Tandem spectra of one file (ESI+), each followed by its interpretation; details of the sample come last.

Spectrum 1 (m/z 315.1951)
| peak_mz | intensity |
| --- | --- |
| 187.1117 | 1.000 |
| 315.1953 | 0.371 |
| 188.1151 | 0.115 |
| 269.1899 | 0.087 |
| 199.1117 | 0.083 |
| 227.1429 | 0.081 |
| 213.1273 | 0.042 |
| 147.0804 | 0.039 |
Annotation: Neutral formula C20H26O3 ([M+H]+); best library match 1,4a-dimethyl-9-oxo-7-propan-2-yl-3,4,10,10a-tetrahydro-2H-phenanthrene-1-carboxylic acid, SMILES CC(C)c1ccc2c(c1)C(=O)CC1C(C)(C(=O)O)CCCC21C. Regioisomers cannot be ruled out by MS2. (Prenol lipids). tR 30.7 min.
Peaks: m/z 315.1953 C20H27O3+ (precursor) | m/z 269.1899 C19H25O+ | m/z 227.1429 C16H19O+ | m/z 213.1273 C15H17O+ | m/z 199.1117 C14H15O+ | m/z 187.1117 C13H15O+ | m/z 147.0804 C10H11O+

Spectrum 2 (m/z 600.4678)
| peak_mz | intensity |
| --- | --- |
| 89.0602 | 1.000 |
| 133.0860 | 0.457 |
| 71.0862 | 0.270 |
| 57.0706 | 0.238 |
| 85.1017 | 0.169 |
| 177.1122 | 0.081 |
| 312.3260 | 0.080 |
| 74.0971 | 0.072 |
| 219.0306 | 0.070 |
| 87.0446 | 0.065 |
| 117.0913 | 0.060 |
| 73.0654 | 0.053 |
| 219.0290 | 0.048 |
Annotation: The ion is C30H66NO10+. Likely class: Organooxygen compounds. tR 31.9 min.
Peaks: m/z 312.3260 C20H42NO+ | m/z 177.1122 C8H17O4+ | m/z 133.0860 C6H13O3+ | m/z 117.0913 C6H13O2+ | m/z 89.0602 C4H9O2+ | m/z 87.0446 C4H7O2+ | m/z 85.1017 C6H13+ | m/z 73.0654 C4H9O+ | m/z 71.0862 C5H11+ | m/z 57.0706 C4H9+

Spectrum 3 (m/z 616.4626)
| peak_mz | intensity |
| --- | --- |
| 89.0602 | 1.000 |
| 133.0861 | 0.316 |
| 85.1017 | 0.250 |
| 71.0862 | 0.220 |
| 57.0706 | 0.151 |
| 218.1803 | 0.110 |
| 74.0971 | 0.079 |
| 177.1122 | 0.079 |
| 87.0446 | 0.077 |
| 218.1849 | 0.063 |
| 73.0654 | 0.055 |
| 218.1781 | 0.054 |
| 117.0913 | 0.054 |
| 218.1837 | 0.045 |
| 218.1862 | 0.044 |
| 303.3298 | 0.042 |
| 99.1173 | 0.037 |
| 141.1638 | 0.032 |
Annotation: Ion C30H66NO11+, likely [M+NH4]+ of C30H62O11; structure open. Likely class: Organooxygen compounds. tR 31.3 min.
Ranked candidates for C30H62O11 [M+NH4]+: CCCCCCCCCCOCCOCCOCCOCCOCCOCCOCCOCCOCCOCCO, p=0.46 | none of these, p=0.54
Peaks: m/z 177.1122 C8H17O4+ | m/z 133.0861 C6H13O3+ | m/z 117.0913 C6H13O2+ | m/z 89.0602 C4H9O2+ | m/z 87.0446 C4H7O2+ | m/z 85.1017 C6H13+ | m/z 73.0654 C4H9O+ | m/z 71.0862 C5H11+ | m/z 57.0706 C4H9+

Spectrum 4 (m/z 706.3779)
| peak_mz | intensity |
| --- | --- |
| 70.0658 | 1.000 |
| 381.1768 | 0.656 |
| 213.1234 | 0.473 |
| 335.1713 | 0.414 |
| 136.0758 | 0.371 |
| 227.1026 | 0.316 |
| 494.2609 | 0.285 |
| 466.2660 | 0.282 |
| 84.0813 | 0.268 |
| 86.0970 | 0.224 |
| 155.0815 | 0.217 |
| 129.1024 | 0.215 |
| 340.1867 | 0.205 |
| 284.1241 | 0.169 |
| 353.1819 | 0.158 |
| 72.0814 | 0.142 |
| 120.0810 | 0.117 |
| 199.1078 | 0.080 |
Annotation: Ion C33H52N7O10+, likely [M+H]+ of C33H51N7O10; structure open. Likely class: Polypeptides. tR 15.7 min.
Peaks: m/z 494.2609 C23H36N5O7+ | m/z 340.1867 C16H26N3O5+ | m/z 284.1241 C12H18N3O5+ | m/z 227.1026 C10H15N2O4+ | m/z 213.1234 C10H17N2O3+ | m/z 199.1078 C9H15N2O3+ | m/z 155.0815 C7H11N2O2+ | m/z 136.0758 C8H10NO+ | m/z 120.0810 C8H10N+ | m/z 86.0970 C5H12N+ | m/z 84.0813 C5H10N+ | m/z 72.0814 C4H10N+ | m/z 70.0658 C4H8N+

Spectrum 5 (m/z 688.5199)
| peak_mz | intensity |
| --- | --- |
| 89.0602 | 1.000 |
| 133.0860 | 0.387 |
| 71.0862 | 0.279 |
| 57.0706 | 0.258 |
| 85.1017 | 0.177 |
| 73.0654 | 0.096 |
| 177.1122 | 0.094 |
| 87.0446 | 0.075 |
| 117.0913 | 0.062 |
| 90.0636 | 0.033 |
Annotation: Ion C34H74NO12+, likely [M+NH4]+ of C34H70O12; structure open. Likely class: Organooxygen compounds. tR 32.1 min.
Ranked candidates for C34H70O12 [M+NH4]+: CCCCCCCCCCCCOCCOCCOCCOCCOCCOCCOCCOCCOCCOCCOCCO, p=0.52 | none of these, p=0.48
Peaks: m/z 177.1122 C8H17O4+ | m/z 133.0860 C6H13O3+ | m/z 117.0913 C6H13O2+ | m/z 89.0602 C4H9O2+ | m/z 87.0446 C4H7O2+ | m/z 85.1017 C6H13+ | m/z 73.0654 C4H9O+ | m/z 71.0862 C5H11+ | m/z 57.0706 C4H9+

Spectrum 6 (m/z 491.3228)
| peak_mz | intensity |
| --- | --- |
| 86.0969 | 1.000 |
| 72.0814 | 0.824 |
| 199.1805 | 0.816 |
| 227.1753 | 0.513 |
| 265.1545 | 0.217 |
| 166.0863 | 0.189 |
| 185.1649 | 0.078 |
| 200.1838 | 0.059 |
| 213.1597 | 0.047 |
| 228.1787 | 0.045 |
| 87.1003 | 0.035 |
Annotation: The ion is C26H43N4O5+. Likely class: Polypeptides. tR 16.0 min.
Peaks: m/z 265.1545 C14H21N2O3+ | m/z 227.1753 C12H23N2O2+ | m/z 213.1597 C11H21N2O2+ | m/z 199.1805 C11H23N2O+ | m/z 185.1649 C10H21N2O+ | m/z 166.0863 C9H12NO2+ | m/z 86.0969 C5H12N+ | m/z 72.0814 C4H10N+

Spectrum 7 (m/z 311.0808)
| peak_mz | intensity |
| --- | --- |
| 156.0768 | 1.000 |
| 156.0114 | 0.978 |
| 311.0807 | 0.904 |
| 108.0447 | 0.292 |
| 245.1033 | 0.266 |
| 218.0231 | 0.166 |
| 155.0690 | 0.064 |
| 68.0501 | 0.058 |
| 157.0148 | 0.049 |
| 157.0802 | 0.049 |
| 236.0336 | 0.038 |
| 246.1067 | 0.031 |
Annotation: Sulfadimethoxine, C12H14N4O4S, [M+H]+, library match (level 2). SMILES COc1cc(NS(=O)(=O)c2ccc(N)cc2)nc(OC)n1 Alternative with the same formula: Sulfadoxine (COc1ncnc(NS(=O)(=O)c2ccc(N)cc2)c1OC). (Benzene and substituted derivatives). tR 14.7 min.
Peaks: m/z 311.0807 C12H15N4O4S+ (precursor) | m/z 245.1033 C12H13N4O2+ | m/z 218.0231 C6H8N3O4S+ | m/z 156.0768 C6H10N3O2+ | m/z 156.0114 C6H6NO2S+ | m/z 108.0447 C6H6NO+

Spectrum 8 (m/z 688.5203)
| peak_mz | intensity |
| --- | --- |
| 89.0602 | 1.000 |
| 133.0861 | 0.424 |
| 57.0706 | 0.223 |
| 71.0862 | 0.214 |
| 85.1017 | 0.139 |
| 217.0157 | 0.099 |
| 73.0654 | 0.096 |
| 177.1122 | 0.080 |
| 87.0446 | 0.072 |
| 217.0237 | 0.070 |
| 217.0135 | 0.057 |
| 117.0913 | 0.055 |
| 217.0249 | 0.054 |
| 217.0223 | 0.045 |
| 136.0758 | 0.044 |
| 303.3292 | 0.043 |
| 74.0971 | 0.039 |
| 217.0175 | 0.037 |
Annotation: Ion C34H74NO12+, likely [M+NH4]+ of C34H70O12; structure open. Likely class: Organooxygen compounds. tR 32.4 min.
Ranked candidates for C34H70O12 [M+NH4]+: CCCCCCCCCCCCOCCOCCOCCOCCOCCOCCOCCOCCOCCOCCOCCO, p=0.50 | none of these, p=0.50
Peaks: m/z 177.1122 C8H17O4+ | m/z 133.0861 C6H13O3+ | m/z 117.0913 C6H13O2+ | m/z 89.0602 C4H9O2+ | m/z 87.0446 C4H7O2+ | m/z 85.1017 C6H13+ | m/z 73.0654 C4H9O+ | m/z 71.0862 C5H11+ | m/z 57.0706 C4H9+

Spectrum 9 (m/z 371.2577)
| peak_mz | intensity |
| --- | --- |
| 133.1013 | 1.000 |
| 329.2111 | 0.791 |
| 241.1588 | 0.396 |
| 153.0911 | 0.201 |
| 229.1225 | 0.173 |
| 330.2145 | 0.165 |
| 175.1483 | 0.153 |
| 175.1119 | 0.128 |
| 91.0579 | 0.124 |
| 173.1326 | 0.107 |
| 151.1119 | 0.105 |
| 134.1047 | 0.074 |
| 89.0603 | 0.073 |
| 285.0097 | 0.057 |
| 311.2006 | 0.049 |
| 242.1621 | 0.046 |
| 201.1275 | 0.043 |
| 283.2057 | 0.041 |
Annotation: The ion is C24H35O3+. tR 33.4 min.
Peaks: m/z 329.2111 C21H29O3+ | m/z 311.2006 C21H27O2+ | m/z 283.2057 C20H27O+ | m/z 241.1588 C17H21O+ | m/z 229.1225 C15H17O2+ | m/z 201.1275 C14H17O+ | m/z 175.1483 C13H19+ | m/z 175.1119 C12H15O+ | m/z 173.1326 C13H17+ | m/z 153.0911 C9H13O2+ | m/z 151.1119 C10H15O+ | m/z 133.1013 C10H13+

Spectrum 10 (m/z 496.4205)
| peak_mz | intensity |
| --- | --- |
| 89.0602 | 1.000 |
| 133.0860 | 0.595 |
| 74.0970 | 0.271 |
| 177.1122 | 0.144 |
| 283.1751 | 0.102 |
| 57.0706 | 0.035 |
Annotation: The ion is C26H58NO7+. Likely class: Organooxygen compounds. tR 31.6 min.
Peaks: m/z 283.1751 C12H27O7+

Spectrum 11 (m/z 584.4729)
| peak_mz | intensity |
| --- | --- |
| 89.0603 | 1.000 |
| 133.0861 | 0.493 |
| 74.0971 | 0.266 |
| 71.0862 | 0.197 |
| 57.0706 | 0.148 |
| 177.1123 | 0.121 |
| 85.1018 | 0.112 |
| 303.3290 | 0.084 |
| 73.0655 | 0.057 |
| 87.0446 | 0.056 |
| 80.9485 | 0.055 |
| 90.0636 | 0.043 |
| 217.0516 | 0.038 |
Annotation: The ion is C30H66NO9+. Likely class: Organooxygen compounds. tR 33.2 min.
Peaks: m/z 177.1123 C8H17O4+ | m/z 133.0861 C6H13O3+ | m/z 89.0603 C4H9O2+ | m/z 87.0446 C4H7O2+ | m/z 85.1018 C6H13+ | m/z 73.0655 C4H9O+ | m/z 71.0862 C5H11+ | m/z 57.0706 C4H9+

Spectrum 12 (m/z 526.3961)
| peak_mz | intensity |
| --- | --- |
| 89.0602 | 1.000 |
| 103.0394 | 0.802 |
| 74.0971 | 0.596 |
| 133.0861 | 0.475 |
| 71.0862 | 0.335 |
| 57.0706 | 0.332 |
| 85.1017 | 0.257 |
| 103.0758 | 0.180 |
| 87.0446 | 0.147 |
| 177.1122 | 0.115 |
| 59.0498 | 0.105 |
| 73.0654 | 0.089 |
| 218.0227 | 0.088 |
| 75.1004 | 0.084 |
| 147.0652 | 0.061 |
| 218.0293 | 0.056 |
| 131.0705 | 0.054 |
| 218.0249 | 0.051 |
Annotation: The ion is C26H56NO9+. Likely class: Carboxylic acids and derivatives. tR 34.4 min.
Peaks: m/z 177.1122 C8H17O4+ | m/z 147.0652 C6H11O4+ | m/z 133.0861 C6H13O3+ | m/z 131.0705 C6H11O3+ | m/z 103.0758 C5H11O2+ | m/z 103.0394 C4H7O3+ | m/z 89.0602 C4H9O2+ | m/z 87.0446 C4H7O2+ | m/z 85.1017 C6H13+ | m/z 73.0654 C4H9O+ | m/z 71.0862 C5H11+ | m/z 59.0498 C3H7O+ | m/z 57.0706 C4H9+

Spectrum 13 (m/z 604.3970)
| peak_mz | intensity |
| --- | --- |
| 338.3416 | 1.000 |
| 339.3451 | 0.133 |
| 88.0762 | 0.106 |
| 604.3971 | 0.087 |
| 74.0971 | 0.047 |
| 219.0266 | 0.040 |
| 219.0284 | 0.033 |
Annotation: Best formula C31H58NO8P as [M+H]+; not identified further. tR 32.3 min.
Peaks: m/z 604.3971 C31H59NO8P+ (precursor) | m/z 338.3416 C22H44NO+ | m/z 219.0266 C4H12O8P+ | m/z 88.0762 C4H10NO+ | m/z 74.0971 C4H12N+

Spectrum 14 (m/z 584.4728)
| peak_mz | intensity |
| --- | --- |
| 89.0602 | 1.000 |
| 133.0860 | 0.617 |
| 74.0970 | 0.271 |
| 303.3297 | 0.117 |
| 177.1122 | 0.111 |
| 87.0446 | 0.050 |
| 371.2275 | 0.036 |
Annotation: The ion is C30H66NO9+. Likely class: Organooxygen compounds. tR 31.4 min.
Peaks: m/z 177.1122 C8H17O4+ | m/z 133.0860 C6H13O3+ | m/z 89.0602 C4H9O2+ | m/z 87.0446 C4H7O2+

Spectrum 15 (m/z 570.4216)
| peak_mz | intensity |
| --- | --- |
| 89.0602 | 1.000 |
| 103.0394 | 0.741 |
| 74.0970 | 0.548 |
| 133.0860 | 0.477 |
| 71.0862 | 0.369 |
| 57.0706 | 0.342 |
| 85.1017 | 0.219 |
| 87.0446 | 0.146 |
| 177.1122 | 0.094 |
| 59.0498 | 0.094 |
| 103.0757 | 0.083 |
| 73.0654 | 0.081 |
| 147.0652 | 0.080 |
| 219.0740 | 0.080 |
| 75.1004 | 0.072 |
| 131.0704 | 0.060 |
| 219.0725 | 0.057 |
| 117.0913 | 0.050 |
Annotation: The ion is C28H60NO10+. Likely class: Carboxylic acids and derivatives. tR 34.3 min.
Peaks: m/z 177.1122 C8H17O4+ | m/z 147.0652 C6H11O4+ | m/z 133.0860 C6H13O3+ | m/z 131.0704 C6H11O3+ | m/z 117.0913 C6H13O2+ | m/z 103.0757 C5H11O2+ | m/z 103.0394 C4H7O3+ | m/z 89.0602 C4H9O2+ | m/z 87.0446 C4H7O2+ | m/z 85.1017 C6H13+ | m/z 73.0654 C4H9O+ | m/z 71.0862 C5H11+ | m/z 59.0498 C3H7O+ | m/z 57.0706 C4H9+

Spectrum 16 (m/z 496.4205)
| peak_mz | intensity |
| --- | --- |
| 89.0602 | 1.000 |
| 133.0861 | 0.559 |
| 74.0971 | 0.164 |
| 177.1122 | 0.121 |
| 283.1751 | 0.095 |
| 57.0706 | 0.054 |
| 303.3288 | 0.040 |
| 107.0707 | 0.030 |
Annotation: Ion C26H58NO7+, likely [M+NH4]+ of C26H54O7; structure open. Likely class: Organooxygen compounds. tR 32.2 min.
Ranked candidates for C26H54O7 [M+NH4]+: 3,6,9,12,15,18-Hexaoxadotriacontan-1-ol, CCCCCCCCCCCCCCOCCOCCOCCOCCOCCOCCO, p=0.30 | CCCCCCCCCCCCC(C)OCCOCCOCCOCCOCCOCCO (in silico), p=0.07 | none of these, p=0.63
Peaks: m/z 283.1751 C12H27O7+ | m/z 57.0706 C4H9+

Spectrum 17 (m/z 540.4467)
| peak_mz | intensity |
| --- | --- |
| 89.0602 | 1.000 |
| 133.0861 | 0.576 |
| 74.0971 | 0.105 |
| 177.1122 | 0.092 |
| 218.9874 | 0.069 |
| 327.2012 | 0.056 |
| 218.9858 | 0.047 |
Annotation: Ion C28H62NO8+, likely [M+NH4]+ of C28H58O8; structure open. Likely class: Organooxygen compounds. tR 30.8 min.
Ranked candidates for C28H58O8 [M+NH4]+: CCCCCCCCCCCCCCOCCOCCOCCOCCOCCOCCOCCO, p=0.25 | CCCCCCCCCCCCC(C)OCCOCCOCCOCCOCCOCCOCCO (in silico), p=0.08 | none of these, p=0.67
Peaks: m/z 327.2012 C14H31O8+

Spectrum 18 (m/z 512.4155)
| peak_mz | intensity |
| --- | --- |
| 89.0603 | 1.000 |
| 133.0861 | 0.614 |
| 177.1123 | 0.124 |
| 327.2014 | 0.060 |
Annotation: Ion C26H58NO8+, likely [M+NH4]+ of C26H54O8; structure open. Likely class: Organooxygen compounds. tR 33.7 min.
Ranked candidates for C26H54O8 [M+NH4]+: Dodecylheptaglycol, CCCCCCCCCCCCOCCOCCOCCOCCOCCOCCOCCO, p=0.25 | CCCCCCCCCCC(C)OCCOCCOCCOCCOCCOCCOCCO (in silico), p=0.04 | none of these, p=0.71
Peaks: m/z 327.2014 C14H31O8+ | m/z 177.1123 C8H17O4+ | m/z 133.0861 C6H13O3+ | m/z 89.0603 C4H9O2+

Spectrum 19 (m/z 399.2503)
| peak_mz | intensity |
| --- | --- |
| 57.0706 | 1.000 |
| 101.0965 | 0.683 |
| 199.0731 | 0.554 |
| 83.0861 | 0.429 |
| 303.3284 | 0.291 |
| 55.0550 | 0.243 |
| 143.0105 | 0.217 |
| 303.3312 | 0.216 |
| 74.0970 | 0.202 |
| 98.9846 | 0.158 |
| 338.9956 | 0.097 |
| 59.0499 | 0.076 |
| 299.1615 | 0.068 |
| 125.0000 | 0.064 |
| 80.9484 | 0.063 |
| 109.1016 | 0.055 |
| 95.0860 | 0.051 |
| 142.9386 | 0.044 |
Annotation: Tri(butoxyethyl)phosphate, CCCCOCCOP(=O)(OCCOCCCC)OCCOCCCC; C18H39O7P, [M+H]+. No standard was run. Likely class: Organic phosphoric acids and derivatives. tR 31.6 min.
Ranked candidates for C18H39O7P [M+H]+: Tri(butoxyethyl)phosphate, CCCCOCCOP(=O)(OCCOCCCC)OCCOCCCC, p=0.92 | none of these, p=0.08
Peaks: m/z 299.1615 C12H28O6P+ | m/z 199.0731 C6H16O5P+ | m/z 143.0105 C2H8O5P+ | m/z 125.0000 C2H6O4P+ | m/z 109.1016 C8H13+ | m/z 101.0965 C6H13O+ | m/z 98.9846 H4O4P+ | m/z 95.0860 C7H11+ | m/z 83.0861 C6H11+ | m/z 59.0499 C3H7O+ | m/z 57.0706 C4H9+ | m/z 55.0550 C4H7+

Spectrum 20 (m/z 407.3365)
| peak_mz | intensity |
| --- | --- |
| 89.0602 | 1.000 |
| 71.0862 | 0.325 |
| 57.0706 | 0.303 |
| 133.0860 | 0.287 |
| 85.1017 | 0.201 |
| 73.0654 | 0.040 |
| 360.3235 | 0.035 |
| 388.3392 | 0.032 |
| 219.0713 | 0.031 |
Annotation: Putatively Laureth-5 (C22H46O6, [M+H]+): CCCCCCCCCCCCOCCOCCOCCOCCOCCO Branching and double-bond position are not determined by this spectrum. (Organic oxygen compounds / Organooxygen compounds). tR 34.4 min.
Peaks: m/z 85.1017 C6H13+ | m/z 73.0654 C4H9O+ | m/z 71.0862 C5H11+ | m/z 57.0706 C4H9+

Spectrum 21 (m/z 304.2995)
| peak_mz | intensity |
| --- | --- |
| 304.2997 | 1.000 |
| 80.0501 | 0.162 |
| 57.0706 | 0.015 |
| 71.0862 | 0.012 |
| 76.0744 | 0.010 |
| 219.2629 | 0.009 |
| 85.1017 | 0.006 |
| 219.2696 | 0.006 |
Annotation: [M]+ of C21H38N: Cetylpyridinium, CCCCCCCCCCCCCCCC[n+]1ccccc1, or an isomer much like it. Likely class: Pyridines and derivatives. tR 31.5 min.
Ranked candidates for C21H38N [M]+: Cetylpyridinium, CCCCCCCCCCCCCCCC[n+]1ccccc1, p=0.98 | none of these, p=0.02
Peaks: m/z 304.2997 C21H38N+ (precursor) | m/z 80.0501 C5H6N+ | m/z 71.0862 C5H11+ | m/z 57.0706 C4H9+

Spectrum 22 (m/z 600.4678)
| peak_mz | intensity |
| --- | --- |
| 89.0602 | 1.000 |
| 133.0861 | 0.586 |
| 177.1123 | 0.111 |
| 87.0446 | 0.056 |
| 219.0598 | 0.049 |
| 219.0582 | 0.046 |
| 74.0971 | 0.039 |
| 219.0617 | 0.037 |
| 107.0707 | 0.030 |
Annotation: [M+NH4]+ of C30H62O10: Polidocanol, CCCCCCCCCCCCOCCOCCOCCOCCOCCOCCOCCOCCOCCO, or an isomer much like it. Likely class: Organooxygen compounds. tR 33.5 min.
Ranked candidates for C30H62O10 [M+NH4]+: Polidocanol, CCCCCCCCCCCCOCCOCCOCCOCCOCCOCCOCCOCCOCCO, p=0.43 | none of these, p=0.57
Peaks: m/z 177.1123 C8H17O4+ | m/z 133.0861 C6H13O3+ | m/z 89.0602 C4H9O2+ | m/z 87.0446 C4H7O2+

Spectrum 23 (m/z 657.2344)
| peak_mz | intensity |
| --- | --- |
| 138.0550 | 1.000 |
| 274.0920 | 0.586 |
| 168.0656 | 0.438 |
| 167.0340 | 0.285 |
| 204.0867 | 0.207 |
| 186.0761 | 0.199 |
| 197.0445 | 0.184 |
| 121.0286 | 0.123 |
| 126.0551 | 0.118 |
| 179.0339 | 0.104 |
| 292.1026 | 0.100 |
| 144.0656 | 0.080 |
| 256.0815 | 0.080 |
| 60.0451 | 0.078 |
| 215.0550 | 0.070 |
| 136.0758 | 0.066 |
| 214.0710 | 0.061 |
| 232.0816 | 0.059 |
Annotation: Neutral formula C25H42N2O19 ([M+H-H2O]+); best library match 3'-SLN, SMILES CC(=O)NC1C(O)OC(CO)C(OC2OC(CO)C(O)C(OC3(C(=O)O)CC(O)C(NC(C)=O)C(C(O)C(O)CO)O3)C2O)C1O. Could also be 6'-SLN (CC(=O)NC1C(O)OC(CO)C(OC2OC(COC3(C(=O)O)CC(O)C(NC(C)=O)C(C(O)C(O)CO)O3)C(O)C(O)C2O)C1O). Belongs to Organic oxygen compounds > Organooxygen compounds. tR 22.5 min.
Peaks: m/z 292.1026 C11H18NO8+ | m/z 274.0920 C11H16NO7+ | m/z 256.0815 C11H14NO6+ | m/z 232.0816 C9H14NO6+ | m/z 215.0550 C9H11O6+ | m/z 214.0710 C9H12NO5+ | m/z 204.0867 C8H14NO5+ | m/z 197.0445 C9H9O5+ | m/z 186.0761 C8H12NO4+ | m/z 179.0339 C9H7O4+ | m/z 168.0656 C8H10NO3+ | m/z 167.0340 C8H7O4+ | m/z 144.0656 C6H10NO3+ | m/z 138.0550 C7H8NO2+ | m/z 126.0551 C6H8NO2+ | m/z 121.0286 C7H5O2+

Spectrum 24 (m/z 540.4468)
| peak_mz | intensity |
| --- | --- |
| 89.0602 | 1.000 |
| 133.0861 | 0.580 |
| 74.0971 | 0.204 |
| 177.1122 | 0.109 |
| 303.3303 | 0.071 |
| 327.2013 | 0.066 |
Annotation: The ion is C28H62NO8+. Likely class: Organooxygen compounds. tR 31.3 min.
Peaks: m/z 327.2013 C14H31O8+

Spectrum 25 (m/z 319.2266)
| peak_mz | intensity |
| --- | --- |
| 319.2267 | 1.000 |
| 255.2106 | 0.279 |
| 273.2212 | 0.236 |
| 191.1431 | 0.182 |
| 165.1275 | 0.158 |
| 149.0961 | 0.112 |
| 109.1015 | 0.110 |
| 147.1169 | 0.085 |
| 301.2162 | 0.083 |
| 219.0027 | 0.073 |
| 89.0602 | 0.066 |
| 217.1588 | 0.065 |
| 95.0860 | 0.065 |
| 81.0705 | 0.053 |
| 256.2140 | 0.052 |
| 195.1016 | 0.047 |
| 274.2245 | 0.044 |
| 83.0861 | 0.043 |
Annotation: Ion C20H31O3+, likely [M+H]+ of C20H30O3; structure open. Likely class: Prenol lipids. tR 31.5 min.
Peaks: m/z 319.2267 C20H31O3+ (precursor) | m/z 301.2162 C20H29O2+ | m/z 273.2212 C19H29O+ | m/z 255.2106 C19H27+ | m/z 217.1588 C15H21O+ | m/z 195.1016 C11H15O3+ | m/z 191.1431 C13H19O+ | m/z 165.1275 C11H17O+ | m/z 149.0961 C10H13O+ | m/z 147.1169 C11H15+ | m/z 109.1015 C8H13+ | m/z 95.0860 C7H11+ | m/z 83.0861 C6H11+ | m/z 81.0705 C6H9+

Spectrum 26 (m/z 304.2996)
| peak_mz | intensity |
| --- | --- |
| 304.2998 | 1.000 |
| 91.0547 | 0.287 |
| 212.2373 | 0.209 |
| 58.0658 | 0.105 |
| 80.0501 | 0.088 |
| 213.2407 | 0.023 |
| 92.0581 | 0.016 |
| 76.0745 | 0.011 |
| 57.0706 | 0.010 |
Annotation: [M]+ of C21H38N: Benzododecinium, CCCCCCCCCCCC[N+](C)(C)Cc1ccccc1, or an isomer much like it. Likely class: Benzene and substituted derivatives. tR 32.0 min.
Ranked candidates for C21H38N [M]+: Benzododecinium, CCCCCCCCCCCC[N+](C)(C)Cc1ccccc1, p=0.94 | none of these, p=0.06
Peaks: m/z 304.2998 C21H38N+ (precursor) | m/z 212.2373 C14H30N+ | m/z 91.0547 C7H7+ | m/z 80.0501 C5H6N+ | m/z 58.0658 C3H8N+

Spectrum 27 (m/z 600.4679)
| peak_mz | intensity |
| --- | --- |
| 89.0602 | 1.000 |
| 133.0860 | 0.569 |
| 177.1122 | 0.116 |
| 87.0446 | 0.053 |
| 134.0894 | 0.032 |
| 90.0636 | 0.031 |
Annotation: [M+NH4]+ of C30H62O10: Polidocanol, CCCCCCCCCCCCOCCOCCOCCOCCOCCOCCOCCOCCOCCO, or an isomer much like it. Likely class: Organooxygen compounds. tR 33.0 min.
Ranked candidates for C30H62O10 [M+NH4]+: Polidocanol, CCCCCCCCCCCCOCCOCCOCCOCCOCCOCCOCCOCCOCCO, p=0.44 | none of these, p=0.56
Peaks: m/z 177.1122 C8H17O4+ | m/z 133.0860 C6H13O3+ | m/z 89.0602 C4H9O2+ | m/z 87.0446 C4H7O2+

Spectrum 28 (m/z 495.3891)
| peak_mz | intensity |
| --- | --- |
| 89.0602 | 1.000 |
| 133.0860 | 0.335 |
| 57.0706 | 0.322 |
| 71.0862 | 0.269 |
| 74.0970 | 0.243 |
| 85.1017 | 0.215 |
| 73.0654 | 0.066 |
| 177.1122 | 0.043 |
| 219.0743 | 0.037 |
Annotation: The ion is C26H55O8+. Likely class: Organooxygen compounds. tR 34.2 min.
Peaks: m/z 177.1122 C8H17O4+ | m/z 133.0860 C6H13O3+ | m/z 89.0602 C4H9O2+ | m/z 85.1017 C6H13+ | m/z 73.0654 C4H9O+ | m/z 71.0862 C5H11+ | m/z 57.0706 C4H9+

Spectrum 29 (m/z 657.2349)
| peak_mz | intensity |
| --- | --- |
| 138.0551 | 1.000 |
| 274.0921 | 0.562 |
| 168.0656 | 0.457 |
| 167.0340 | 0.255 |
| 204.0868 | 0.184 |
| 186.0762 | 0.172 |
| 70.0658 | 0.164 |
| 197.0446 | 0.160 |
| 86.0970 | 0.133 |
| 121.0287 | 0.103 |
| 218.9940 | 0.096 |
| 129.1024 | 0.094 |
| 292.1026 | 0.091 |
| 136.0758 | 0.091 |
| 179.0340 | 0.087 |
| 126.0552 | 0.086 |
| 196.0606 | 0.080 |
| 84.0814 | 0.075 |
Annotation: Putatively 3'-SLN (C25H42N2O19, [M+H-H2O]+): CC(=O)NC1C(O)OC(CO)C(OC2OC(CO)C(O)C(OC3(C(=O)O)CC(O)C(NC(C)=O)C(C(O)C(O)CO)O3)C2O)C1O Alternative with the same formula: 6'-SLN (CC(=O)NC1C(O)OC(CO)C(OC2OC(COC3(C(=O)O)CC(O)C(NC(C)=O)C(C(O)C(O)CO)O3)C(O)C(O)C2O)C1O). Belongs to Organooxygen compounds. tR 19.2 min.
Peaks: m/z 292.1026 C11H18NO8+ | m/z 274.0921 C11H16NO7+ | m/z 204.0868 C8H14NO5+ | m/z 197.0446 C9H9O5+ | m/z 196.0606 C9H10NO4+ | m/z 186.0762 C8H12NO4+ | m/z 179.0340 C9H7O4+ | m/z 168.0656 C8H10NO3+ | m/z 167.0340 C8H7O4+ | m/z 138.0551 C7H8NO2+ | m/z 126.0552 C6H8NO2+ | m/z 121.0287 C7H5O2+

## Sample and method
Organism: Vipera
MS platform: Q Exactive HF
Preparation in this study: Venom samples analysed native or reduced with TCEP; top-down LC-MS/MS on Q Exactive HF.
Treatment: reduced with TCEP
Material: venom
Dataset: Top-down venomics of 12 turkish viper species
